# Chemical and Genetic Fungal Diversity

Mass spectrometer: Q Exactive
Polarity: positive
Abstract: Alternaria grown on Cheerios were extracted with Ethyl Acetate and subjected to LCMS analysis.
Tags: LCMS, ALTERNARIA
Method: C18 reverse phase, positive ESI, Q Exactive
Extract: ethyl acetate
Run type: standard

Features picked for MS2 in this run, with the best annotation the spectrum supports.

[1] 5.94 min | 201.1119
201.112|49 [precursor]
183.102|57 [C10H15O3+ loss of H2O]
165.091|100 [C10H13O2+ loss of 2 H2O]
147.080|25 [C10H11O+ loss of 3 H2O]
137.096|26 [C9H13O+ loss of CH2O2 + H2O]
121.101|16 [C9H13+ loss of CH4O4]
119.085|23 [C9H11+ loss of CH6O4]
109.101|16 [C8H13+ loss of C2H4O4]
93.070|22 [C7H9+ loss of C3H8O4]
79.054|18 [C6H7+ loss of C4H10O4]
Annotation: The ion is C10H17O4+.

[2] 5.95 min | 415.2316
415.230|18 [precursor]
398.269|18
312.171|57 [C18H22N3O2+ loss of C4H9NO2]
256.180|25 [C16H22N3+ loss of C6H9NO4]
217.097|9 [C12H13N2O2+ loss of C10H18N2O2]
214.107|23
171.149|16 [C9H19N2O+]
119.085|20
102.128|9
58.065|100 [C3H8N+]
Annotation: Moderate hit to Tentoxin, C(C)(C)CC1NC(=O)C(C)N(C)C(=O)CNC(=O)C(=Cc2ccccc2)N(C)C1=O; C22H30N4O4 as [M+H]+. The formula is firmer than the structure.

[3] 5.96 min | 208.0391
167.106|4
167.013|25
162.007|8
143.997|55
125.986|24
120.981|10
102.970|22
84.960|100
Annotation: Unknown.

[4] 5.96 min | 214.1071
214.107|24 [precursor]
173.100|5
172.097|100 [C8H14NO3+ loss of C2H2O]
149.940|5
86.096|4 [C5H12N+ loss of C5H4O4]
85.065|7 [C5H9O+ loss of C5H7NO3]
57.070|10 [C4H9+ loss of C6H7NO4]
Annotation: The ion is C10H16NO4+.

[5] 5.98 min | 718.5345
577.517|92 [C37H69O4+ loss of C2H8NO4P]
313.275|19 [C22H35N+•]
308.294|100 [C20H38NO+]
307.282|22
306.278|18 [C20H36NO+]
282.280|29 [C18H36NO+]
95.085|25 [C7H11+]
81.070|26 [C6H9+]
71.085|19 [C5H11+]
57.070|18 [C4H9+]
Annotation: Level 3: PE 34:1 | C39H76NO8P | [M+H]+.

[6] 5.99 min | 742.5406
601.515|26
339.288|28 [C21H39O3+]
337.272|16 [C21H37O3+]
308.294|68 [C20H38NO+]
307.282|15
306.279|100 [C20H36NO+]
192.102|7 [C11H14NO2+]
164.107|6 [C10H14NO+]
95.085|11 [C7H11+]
83.086|7 [C6H11+]
Annotation: C41H77NO8P+; most likely C41H76NO8P as [M+H]+. No structure assigned.

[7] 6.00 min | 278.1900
278.191|100 [precursor]
233.132|43 [C18H17+ loss of C2H7N]
204.043|15
191.085|13 [C15H11+ loss of C5H13N]
149.023|7
124.087|8
117.070|24 [C9H9+ loss of C11H15N]
105.070|26 [C8H9+ loss of C12H15N]
91.054|31 [C7H7+ loss of C13H17N]
84.081|8 [C5H10N+ loss of C15H14]
Annotation: The ion is C20H24N+.

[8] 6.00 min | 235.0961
235.096|100 [precursor]
217.085|87 [C13H13O3+ loss of H2O]
191.070|41 [C11H11O3+ loss of C2H4O]
189.091|32 [C12H13O2+ loss of CH2O2]
185.060|13 [C12H9O2+ loss of CH6O2]
179.070|10 [C10H11O3+ loss of C3H4O]
175.075|24 [C11H11O2+ loss of C2H4O2]
170.957|13
161.096|16 [C11H13O+ loss of C2H2O3]
57.070|10 [C4H9+ loss of C9H6O4]
Annotation: The ion is C13H15O4+.
